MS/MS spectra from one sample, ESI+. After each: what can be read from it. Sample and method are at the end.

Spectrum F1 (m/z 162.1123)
60.0811 42 C3H10N+
64.9167 3
80.9478 22
85.0285 14 C4H5O2+
98.0602 8 C5H8NO+
99.8819 3
100.0883 4
102.0916 9 C5H12NO+
103.0391 45 C4H7O3+
110.9642 4
126.0093 4
162.1126 100 C7H16NO3+ precursor
Call: Composition C7H16NO3+; not identified further. Retention 569 s. Collision energy 40.

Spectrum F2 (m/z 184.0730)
60.0810 18 C3H10N+
71.0729 4
86.0964 100 C5H12N+
98.9842 5 H4O4P+
104.1069 3
124.9999 83 C2H6O4P+
184.0733 80 C5H15NO4P+ precursor
Call: Composition C5H15NO4P+; not identified further. Retention 662 s. Collision energy 40.

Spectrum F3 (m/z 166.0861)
63.9353 2
77.0815 3
93.0695 3
103.0538 5 C8H7+
120.0807 100 C8H10N+ phenylalanine immonium
166.0851 4 C9H12NO2+ precursor
Call: C9H11NO2, seen as [M+H]+; assigned to Phenylalanine, NC(Cc1ccccc1)C(=O)O. Class: Carboxylic acids and derivatives. Retention 562 s. Collision energy 40.
Possible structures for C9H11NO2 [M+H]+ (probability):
- 94% Phenylalanine, NC(Cc1ccccc1)C(=O)O
- 6% not listed

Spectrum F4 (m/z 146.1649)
58.0653 5 C3H8N+
72.0808 100 C4H10N+ (piece *CCCCN)
75.0917 7 C3H11N2+
81.0335 2
84.0809 4
112.1120 26
129.1385 11 C7H17N2+
146.1649 5 C7H20N3+ precursor
Call: [M+H]+ of spermidine (C7H19N3); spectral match. NCCCCNCCCN. Belongs to Organic nitrogen compounds > Organonitrogen compounds. Retention 672 s. Collision energy 40.

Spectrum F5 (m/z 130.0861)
69.0699 7 C5H9+
86.0964 100 C5H12N+
Call: Composition C6H12NO2+; not identified further. Retention 748 s. Collision energy 40.

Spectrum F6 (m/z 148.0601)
56.0498 2 C3H6N+
84.0444 100 C4H6NO+
102.0551 28 C4H8NO2+
130.0500 17 C5H8NO3+
148.0605 3 C5H10NO4+ precursor
Call: glutamic acid, C5H9NO4, [M+H]+, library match (level 2). SMILES NC(CCC(=O)O)C(=O)O. Class: Organic acids and derivatives > Carboxylic acids and derivatives. Retention 526 s. Collision energy 40.

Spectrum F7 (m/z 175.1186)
60.0559 48
70.0652 100 C4H8N+
72.0808 6 C4H10N+
112.0869 6 C5H10N3+
116.0706 51 C5H10NO2+ (piece *CCCC(N)C(=O)O)
130.0974 20 C5H12N3O+
158.0925 10 C6H12N3O2+
175.1189 25 C6H15N4O2+ precursor
Call: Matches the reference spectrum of Arginine. Formula C6H14N4O2, ion [M+H]+, structure N=C(N)NCCCC(N)C(=O)O. Class: Carboxylic acids and derivatives. Retention 734 s. Collision energy 40.

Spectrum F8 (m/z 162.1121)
60.0810 31 C3H10N+
85.0284 15 C4H5O2+
102.0914 13 C5H12NO+
103.0389 51 C4H7O3+
162.1124 100 C7H16NO3+ precursor
Call: Composition C7H16NO3+; not identified further. Retention 501 s. Collision energy 40.

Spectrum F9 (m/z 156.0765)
60.0568 5
63.0175 2
83.0606 5 C4H7N2+ (piece *Cc1cnc[nH]1)
93.0448 3 C5H5N2+
95.0604 6 C5H7N2+
109.0635 3
110.0713 100 C5H8N3+ histidine immonium
138.0486 4
156.0768 7 C6H10N3O2+ precursor
Call: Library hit: histidine; C6H9N3O2; [M+H]+; NC(Cc1cnc[nH]1)C(=O)O. Class: Organic acids and derivatives > Carboxylic acids and derivatives. Retention 534 s. Collision energy 40.

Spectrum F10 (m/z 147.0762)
84.0444 100 C4H6NO+
101.0710 3
102.0549 5 C4H8NO2+
130.0499 61 C5H8NO3+
147.0760 2 C5H11N2O3+ precursor
Call: C5H10N2O3, seen as [M+H]+; assigned to Glutamine, NC(=O)CCC(N)C(=O)O. Class: Carboxylic acids and derivatives. Retention 533 s. Collision energy 40.
Possible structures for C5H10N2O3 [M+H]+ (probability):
- 91% Glutamine, NC(=O)CCC(N)C(=O)O
- 9% not listed

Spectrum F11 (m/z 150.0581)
56.0498 100 C3H6N+
58.0064 5
61.0109 53 C2H5S+
68.0497 6
69.0336 6
74.0237 8 C2H4NO2+
74.0600 12 C3H8NO+
84.0443 25 C4H6NO+
85.0281 6 C4H5O2+
86.0490 6
86.0601 7
87.0261 16 C4H7S+
102.0549 37 C4H8NO2+
104.0529 72 C4H10NS+
133.0319 46 C5H9O2S+
Call: Methionine, C5H11NO2S, [M+H]+, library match (level 2). SMILES CSCCC(N)C(=O)O. (Organic acids and derivatives / Carboxylic acids and derivatives). Retention 537 s. Collision energy 40.

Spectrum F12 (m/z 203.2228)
58.0654 6 C3H8N+
72.0808 4 C4H10N+
84.0808 12 C5H10N+
103.0947 3
112.1121 100
129.1386 53 C7H17N2+ (piece *CCCCNCCCN)
Call: Neutral formula C10H26N4 ([M+H]+); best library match Spermine, SMILES NCCCNCCCCNCCCN. (Organic nitrogen compounds / Organonitrogen compounds). Retention 878 s. Collision energy 40.

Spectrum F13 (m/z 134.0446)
59.0605 2
70.0287 4
74.0237 100 C2H4NO2+
76.0757 18
88.0393 63 C3H6NO2+
116.0341 8 C4H6NO3+
134.0446 4 C4H8NO4+ precursor
Call: C4H7NO4, seen as [M+H]+; assigned to Aspartic acid, NC(CC(=O)O)C(=O)O. Class: Carboxylic acids and derivatives. Retention 530 s. Collision energy 40.
Possible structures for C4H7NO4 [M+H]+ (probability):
- 96% Aspartic acid, NC(CC(=O)O)C(=O)O
- 4% not listed

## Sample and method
Source: Mus musculus
MS platform: Thermo Q Exactive Orbitrap
Study design: Tests whether myeloid arginase-1 activity drives arginine depletion in the pancreatic tumor microenvironment. Orthotopic pancreatic tumors were grown in myeloid Arg1 knockout mice versus floxed controls, or in mice given the arginase inhibitor CB-1158 versus vehicle. Amino acids in tumor interstitial fluid were measured.
Sample: dose: 100 mg/kg; treatment: arginase inhibitor CB-1158; time: 2 hours after treatment; material: tumor interstitial fluid (pancreatic ductal adenocarcinoma); chromatography: HILIC; XBridge Amide (100 x 4.6mm,3.5um)
Title: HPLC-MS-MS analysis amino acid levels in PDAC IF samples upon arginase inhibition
